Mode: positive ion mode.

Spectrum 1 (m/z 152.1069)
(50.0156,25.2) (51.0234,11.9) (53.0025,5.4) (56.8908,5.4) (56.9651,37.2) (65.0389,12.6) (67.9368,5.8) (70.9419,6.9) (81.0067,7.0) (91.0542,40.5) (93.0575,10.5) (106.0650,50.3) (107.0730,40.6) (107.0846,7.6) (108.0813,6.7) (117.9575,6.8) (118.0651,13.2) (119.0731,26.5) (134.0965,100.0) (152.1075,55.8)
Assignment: Likely formula C9H13NO ([M+H]+, ion C9H14NO+). Retention 4.4 min.
Peak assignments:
50.0156 = C4H2+•
51.0234 = C4H3+ (loss of C5H11NO)
53.0025 = C3HO+ (loss of C6H13N)
65.0389 = C5H5+ (loss of C4H9NO)
91.0542 = C7H7+ (loss of C2H7NO)
106.0650 = C7H8N+ (loss of C2H6O)
107.0730 = C7H9N+•
107.0846 = C8H11+ (loss of CH3NO)
108.0813 = C7H10N+ (loss of C2H4O)
118.0651 = C8H8N+ (loss of CH6O)
119.0731 = C8H9N+•
134.0965 = C9H12N+ (loss of H2O)
152.1075 = C9H14NO+ precursor
Ranked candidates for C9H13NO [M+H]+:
2-(4-methylanilino)ethanol, Cc1ccc(NCCO)cc1, p=0.23
2-(2-methylanilino)ethanol, Cc1ccccc1NCCO, p=0.17
something else, p=0.60

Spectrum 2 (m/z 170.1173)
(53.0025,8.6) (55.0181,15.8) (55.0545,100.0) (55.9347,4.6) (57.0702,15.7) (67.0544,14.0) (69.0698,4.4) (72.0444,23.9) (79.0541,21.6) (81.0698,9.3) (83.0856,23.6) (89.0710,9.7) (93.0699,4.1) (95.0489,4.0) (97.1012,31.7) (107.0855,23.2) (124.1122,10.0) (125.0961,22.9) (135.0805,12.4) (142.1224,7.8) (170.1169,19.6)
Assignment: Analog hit: Azelaic acid | O=C(O)CCCCCCCC(=O)O | [M+H-H2O]+ | delta -0.9840 | +HN -O. (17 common, 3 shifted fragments) That gives C9H16NO2+. Most simply O replaced by NH (such as acid to amide), position undetermined. The formula is firmer than the structure. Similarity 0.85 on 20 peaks. Retention 5.8 min.
Peak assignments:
55.0181 = C3H3O+ (loss of C6H13NO)
55.0545 = C4H7+ (loss of C5H9NO2)
67.0544 = C5H7+ (loss of C4H9NO2)
69.0698 = C5H9+ (loss of C4H7NO2)
72.0444 = C3H6NO+ (loss of C6H10O)
79.0541 = C6H7+ (loss of C3H9NO2)
81.0698 = C6H9+ (loss of C3H7NO2)
83.0856 = C6H11+ (loss of C3H5NO2)
93.0699 = C7H9+ (loss of C2H7NO2)
97.1012 = C7H13+ (loss of C2H3NO2)
107.0855 = C8H11+ (loss of CH5NO2)
124.1122 = C8H14N+ (loss of CH2O2)
125.0961 = C8H13O+ (loss of CH3NO)
135.0805 = C9H11O+ (loss of H2O + NH3)
170.1169 = C9H16NO2+ precursor

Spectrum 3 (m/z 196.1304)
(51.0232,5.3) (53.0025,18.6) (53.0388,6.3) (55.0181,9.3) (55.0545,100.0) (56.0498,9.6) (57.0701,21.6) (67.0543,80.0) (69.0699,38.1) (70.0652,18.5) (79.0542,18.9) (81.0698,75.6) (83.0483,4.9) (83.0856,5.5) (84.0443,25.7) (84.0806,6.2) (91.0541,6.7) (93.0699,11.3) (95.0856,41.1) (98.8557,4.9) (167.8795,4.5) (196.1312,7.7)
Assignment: Composition C9H19NNaO2+; not identified further. This ion alone may not settle the call. Retention 5.9 min.
Peak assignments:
51.0232 = C4H3+ (loss of C5H16NNaO2)
53.0025 = C3HO+ (loss of C6H18NNaO)
53.0388 = C4H5+ (loss of C5H14NNaO2)
55.0181 = C3H3O+ (loss of C6H16NNaO)
55.0545 = C4H7+ (loss of C5H12NNaO2)
56.0498 = C3H6N+ (loss of C6H13NaO2)
57.0701 = C4H9+ (loss of C5H10NNaO2)
67.0543 = C5H7+ (loss of C4H12NNaO2)
69.0699 = C5H9+ (loss of C4H10NNaO2)
70.0652 = C4H8N+ (loss of C5H11NaO2)
79.0542 = C6H7+ (loss of C3H12NNaO2)
81.0698 = C6H9+ (loss of C3H10NNaO2)
83.0483 = C5H7O+ (loss of C4H12NNaO)
83.0856 = C6H11+ (loss of C3H8NNaO2)
84.0443 = C4H6NO+ (loss of C5H13NaO)
84.0806 = C5H10N+ (loss of C4H9NaO2)
91.0541 = C7H7+ (loss of C2H12NNaO2)
93.0699 = C7H9+ (loss of C2H10NNaO2)
95.0856 = C7H11+ (loss of C2H8NNaO2)
196.1312 = C9H19NNaO2+ precursor

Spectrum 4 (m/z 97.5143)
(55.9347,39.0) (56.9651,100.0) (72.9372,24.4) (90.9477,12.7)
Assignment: Not annotated. Retention 4.7 min.

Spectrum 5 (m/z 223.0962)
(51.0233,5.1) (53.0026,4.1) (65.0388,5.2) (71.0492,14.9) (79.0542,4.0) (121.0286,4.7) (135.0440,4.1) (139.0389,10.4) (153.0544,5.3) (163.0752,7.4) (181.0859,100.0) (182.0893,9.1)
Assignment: Composition C12H15O4+; not identified further. Likely class: Fatty Acyls. Retention 9.0 min.
Peak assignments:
51.0233 = C4H3+ (loss of C8H12O4)
53.0026 = C3HO+ (loss of C9H14O3)
65.0388 = C5H5+ (loss of C7H10O4)
71.0492 = C4H7O+ (loss of C8H8O3)
79.0542 = C6H7+ (loss of C6H8O4)
121.0286 = C7H5O2+ (loss of C5H10O2)
135.0440 = C8H7O2+ (loss of C4H8O2)
139.0389 = C7H7O3+ (loss of C5H8O)
153.0544 = C8H9O3+ (loss of C4H6O)
163.0752 = C10H11O2+ (loss of C2H4O2)
181.0859 = C10H13O3+ (loss of C2H2O)

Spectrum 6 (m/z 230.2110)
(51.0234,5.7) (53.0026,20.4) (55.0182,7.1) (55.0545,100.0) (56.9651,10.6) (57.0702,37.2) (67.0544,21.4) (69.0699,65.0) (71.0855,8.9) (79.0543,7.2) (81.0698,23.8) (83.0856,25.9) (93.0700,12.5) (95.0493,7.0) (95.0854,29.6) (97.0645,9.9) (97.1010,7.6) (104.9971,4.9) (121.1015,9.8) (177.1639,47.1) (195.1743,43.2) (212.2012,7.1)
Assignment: Composition C13H28NO2+; not identified further. Retention 9.3 min.
Peak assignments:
51.0234 = C4H3+ (loss of C9H25NO2)
53.0026 = C3HO+ (loss of C10H27NO)
55.0182 = C3H3O+ (loss of C10H25NO)
55.0545 = C4H7+ (loss of C9H21NO2)
57.0702 = C4H9+ (loss of C9H19NO2)
67.0544 = C5H7+ (loss of C8H21NO2)
69.0699 = C5H9+ (loss of C8H19NO2)
71.0855 = C5H11+ (loss of C8H17NO2)
79.0543 = C6H7+ (loss of C7H21NO2)
81.0698 = C6H9+ (loss of C7H19NO2)
83.0856 = C6H11+ (loss of C7H17NO2)
93.0700 = C7H9+ (loss of C6H19NO2)
95.0493 = C6H7O+ (loss of C7H21NO)
95.0854 = C7H11+ (loss of C6H17NO2)
97.0645 = C6H9O+ (loss of C7H19NO)
97.1010 = C7H13+ (loss of C6H15NO2)
121.1015 = C9H13+ (loss of C4H15NO2)
177.1639 = C13H21+ (loss of 2 H2O + NH3)
195.1743 = C13H23O+ (loss of H2O + NH3)
212.2012 = C13H26NO+ (loss of H2O)

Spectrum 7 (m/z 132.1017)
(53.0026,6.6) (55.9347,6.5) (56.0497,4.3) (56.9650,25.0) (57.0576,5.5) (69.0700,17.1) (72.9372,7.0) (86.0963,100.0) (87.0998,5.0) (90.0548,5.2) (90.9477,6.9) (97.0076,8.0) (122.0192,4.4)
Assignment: Likely formula C6H13NO2 ([M+H]+, ion C6H14NO2+). Likely class: Carboxylic acids and derivatives. Retention 1.9 min.
Peak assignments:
53.0026 = C3HO+ (loss of C3H13NO)
56.0497 = C3H6N+ (loss of C3H8O2)
69.0700 = C5H9+ (loss of CH5NO2)
86.0963 = C5H12N+ (loss of CH2O2)
90.0548 = C3H8NO2+ (loss of C3H6)
Ranked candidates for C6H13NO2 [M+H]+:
Leucine, CC(C)CC(N)C(=O)O, p=0.48
Isoleucine, CCC(C)C(N)C(=O)O, p=0.08
Norleucine, CCCCC(N)C(=O)O, p=0.03
something else, p=0.41

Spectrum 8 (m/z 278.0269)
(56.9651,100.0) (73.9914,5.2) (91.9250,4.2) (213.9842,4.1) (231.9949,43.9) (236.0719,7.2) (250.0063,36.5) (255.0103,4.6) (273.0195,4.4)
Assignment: Unknown. Retention 5.5 min.

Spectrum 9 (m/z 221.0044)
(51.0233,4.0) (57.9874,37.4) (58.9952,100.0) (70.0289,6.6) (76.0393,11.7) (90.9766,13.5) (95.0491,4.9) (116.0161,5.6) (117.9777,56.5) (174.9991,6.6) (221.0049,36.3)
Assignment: Likely formula C6H8N2O3S2 ([M+H]+, ion C6H9N2O3S2+). Likely class: Carboxylic acids and derivatives. Retention 3.3 min.
Peak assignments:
51.0233 = C4H3+ (loss of C2H6N2O3S2)
58.9952 = C2H3S+ (loss of C4H6N2O3S)
70.0289 = C3H4NO+ (loss of C3H5NO2S2)
76.0393 = C2H6NO2+ (loss of C4H3NOS2)
95.0491 = C6H7O+ (loss of H2N2O2S2)
116.0161 = C4H6NOS+ (loss of C2H3NO2S)
117.9777 = C3H4NS2+ (loss of C3H5NO3)
174.9991 = C5H7N2OS2+ (loss of CH2O2)
221.0049 = C6H9N2O3S2+ precursor
Ranked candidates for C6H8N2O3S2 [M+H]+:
O=C(O)CNC(=O)C1CSC(=S)N1, p=0.33
something else, p=0.67

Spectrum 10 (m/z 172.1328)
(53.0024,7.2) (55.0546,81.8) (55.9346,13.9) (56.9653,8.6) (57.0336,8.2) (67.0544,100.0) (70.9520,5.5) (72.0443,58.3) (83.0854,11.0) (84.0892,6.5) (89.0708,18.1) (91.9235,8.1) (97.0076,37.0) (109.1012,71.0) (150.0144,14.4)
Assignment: Composition C9H18NO2+; not identified further. Retention 6.1 min.
Peak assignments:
53.0024 = C3HO+ (loss of C6H17NO)
55.0546 = C4H7+ (loss of C5H11NO2)
57.0336 = C3H5O+ (loss of C6H13NO)
67.0544 = C5H7+ (loss of C4H11NO2)
72.0443 = C3H6NO+ (loss of C6H12O)
83.0854 = C6H11+ (loss of C3H7NO2)
109.1012 = C8H13+ (loss of CH5NO2)

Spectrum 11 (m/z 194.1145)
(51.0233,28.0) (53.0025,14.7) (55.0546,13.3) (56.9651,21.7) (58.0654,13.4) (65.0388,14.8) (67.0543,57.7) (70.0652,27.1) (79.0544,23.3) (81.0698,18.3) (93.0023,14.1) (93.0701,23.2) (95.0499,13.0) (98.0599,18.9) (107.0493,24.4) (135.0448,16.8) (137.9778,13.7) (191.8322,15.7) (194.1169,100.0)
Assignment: Composition C9H17NNaO2+; not identified further. This ion alone may not settle the call. Retention 6.0 min.
Peak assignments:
51.0233 = C4H3+ (loss of C5H14NNaO2)
53.0025 = C3HO+ (loss of C6H16NNaO)
55.0546 = C4H7+ (loss of C5H10NNaO2)
58.0654 = C3H8N+ (loss of C6H9NaO2)
65.0388 = C5H5+ (loss of C4H12NNaO2)
67.0543 = C5H7+ (loss of C4H10NNaO2)
70.0652 = C4H8N+ (loss of C5H9NaO2)
79.0544 = C6H7+ (loss of C3H10NNaO2)
81.0698 = C6H9+ (loss of C3H8NNaO2)
93.0701 = C7H9+ (loss of C2H8NNaO2)
95.0499 = C6H7O+ (loss of C3H10NNaO)
98.0599 = C5H8NO+ (loss of C4H9NaO)
107.0493 = C7H7O+ (loss of C2H10NNaO)
194.1169 = C9H17NNaO2+ precursor

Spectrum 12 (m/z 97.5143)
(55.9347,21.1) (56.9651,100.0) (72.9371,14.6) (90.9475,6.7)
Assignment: Unknown. Retention 6.0 min.

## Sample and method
Sample origin: Homo sapiens
MS platform: Q Exactive
Clinical group: first episode psychosis
Material: plasma
Title: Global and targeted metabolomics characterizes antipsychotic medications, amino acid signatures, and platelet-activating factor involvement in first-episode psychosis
